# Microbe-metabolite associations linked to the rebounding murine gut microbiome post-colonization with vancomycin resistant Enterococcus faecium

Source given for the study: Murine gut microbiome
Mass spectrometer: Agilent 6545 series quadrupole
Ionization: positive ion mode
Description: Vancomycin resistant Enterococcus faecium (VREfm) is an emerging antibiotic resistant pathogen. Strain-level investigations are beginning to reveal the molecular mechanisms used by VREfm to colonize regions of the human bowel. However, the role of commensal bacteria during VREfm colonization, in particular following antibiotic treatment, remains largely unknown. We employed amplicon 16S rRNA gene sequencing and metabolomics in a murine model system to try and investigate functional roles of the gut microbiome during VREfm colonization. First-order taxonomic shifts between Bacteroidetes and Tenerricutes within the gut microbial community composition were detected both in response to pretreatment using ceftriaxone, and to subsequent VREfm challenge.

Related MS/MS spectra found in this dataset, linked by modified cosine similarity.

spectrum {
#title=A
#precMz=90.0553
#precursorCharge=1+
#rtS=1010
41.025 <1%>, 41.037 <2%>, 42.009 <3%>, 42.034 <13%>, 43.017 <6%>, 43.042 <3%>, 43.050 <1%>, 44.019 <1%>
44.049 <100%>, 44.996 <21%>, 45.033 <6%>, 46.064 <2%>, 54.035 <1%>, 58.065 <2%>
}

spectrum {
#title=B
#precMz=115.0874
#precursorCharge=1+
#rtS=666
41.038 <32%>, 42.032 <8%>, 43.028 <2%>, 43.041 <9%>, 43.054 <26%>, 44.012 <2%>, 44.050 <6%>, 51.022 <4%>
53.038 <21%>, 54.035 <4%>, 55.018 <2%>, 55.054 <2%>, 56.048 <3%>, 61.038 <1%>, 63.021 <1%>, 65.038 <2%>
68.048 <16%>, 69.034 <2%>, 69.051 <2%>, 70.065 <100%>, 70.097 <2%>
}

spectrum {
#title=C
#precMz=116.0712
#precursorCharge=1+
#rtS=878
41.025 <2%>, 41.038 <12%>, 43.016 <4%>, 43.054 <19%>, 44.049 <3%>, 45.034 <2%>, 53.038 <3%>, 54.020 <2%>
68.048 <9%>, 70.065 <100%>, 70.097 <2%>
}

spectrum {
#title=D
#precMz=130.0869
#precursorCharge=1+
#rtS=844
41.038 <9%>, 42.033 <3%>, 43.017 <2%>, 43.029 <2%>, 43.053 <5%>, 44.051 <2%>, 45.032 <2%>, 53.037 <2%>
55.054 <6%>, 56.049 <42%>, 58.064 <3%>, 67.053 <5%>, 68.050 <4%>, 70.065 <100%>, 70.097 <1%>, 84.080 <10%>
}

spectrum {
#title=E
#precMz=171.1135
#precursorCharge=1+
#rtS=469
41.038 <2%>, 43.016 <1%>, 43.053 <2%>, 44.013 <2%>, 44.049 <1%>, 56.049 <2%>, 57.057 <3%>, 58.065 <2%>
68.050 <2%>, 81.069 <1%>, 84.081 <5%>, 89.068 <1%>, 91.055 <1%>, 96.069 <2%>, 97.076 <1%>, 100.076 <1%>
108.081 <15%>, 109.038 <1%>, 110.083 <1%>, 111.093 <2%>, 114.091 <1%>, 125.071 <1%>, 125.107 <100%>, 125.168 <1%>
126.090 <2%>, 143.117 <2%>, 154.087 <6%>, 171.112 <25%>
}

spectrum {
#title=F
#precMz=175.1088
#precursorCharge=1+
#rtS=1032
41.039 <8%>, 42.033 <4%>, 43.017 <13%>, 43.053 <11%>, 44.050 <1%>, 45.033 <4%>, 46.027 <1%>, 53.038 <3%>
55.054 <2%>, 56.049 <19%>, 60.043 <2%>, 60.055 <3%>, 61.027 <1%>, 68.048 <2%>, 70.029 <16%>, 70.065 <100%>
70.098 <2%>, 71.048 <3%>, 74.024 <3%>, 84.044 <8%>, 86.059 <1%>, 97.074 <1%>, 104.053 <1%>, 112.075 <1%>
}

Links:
C = B +O -HN (0.984)
C = A +C2H2 (26.016)
E = C +C3H5N (55.042)
F = C +C2H5NO (59.038)
D = C +CH2 (14.016)

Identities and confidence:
C: [M+H]+ of Proline (C5H9NO2); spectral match. O=C(O)C1CCCN1
B: Composition C5H11N2O+; not identified further. Class: Carboxylic acids and derivatives.
A: Likely formula C3H7NO2 ([M+H]+, ion C3H8NO2+). Class: Carboxylic acids and derivatives. Confidence 0.99.
E: Likely formula C8H14N2O2 ([M+H]+, ion C8H15N2O2+). Class: Carboxylic acids and derivatives.
F: Likely formula C7H14N2O3 ([M+H]+, ion C7H15N2O3+). Class: Carboxylic acids and derivatives. Confidence 0.98.
D: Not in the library, but it fragments like Proline (O=C(O)C1CCCN1) offset by +14.0157 = +CH2. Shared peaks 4, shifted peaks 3. That gives C6H11NO2 ([M+H]+). Suggests one more CH2 (methylated form or homolog). The scaffold is a hypothesis.
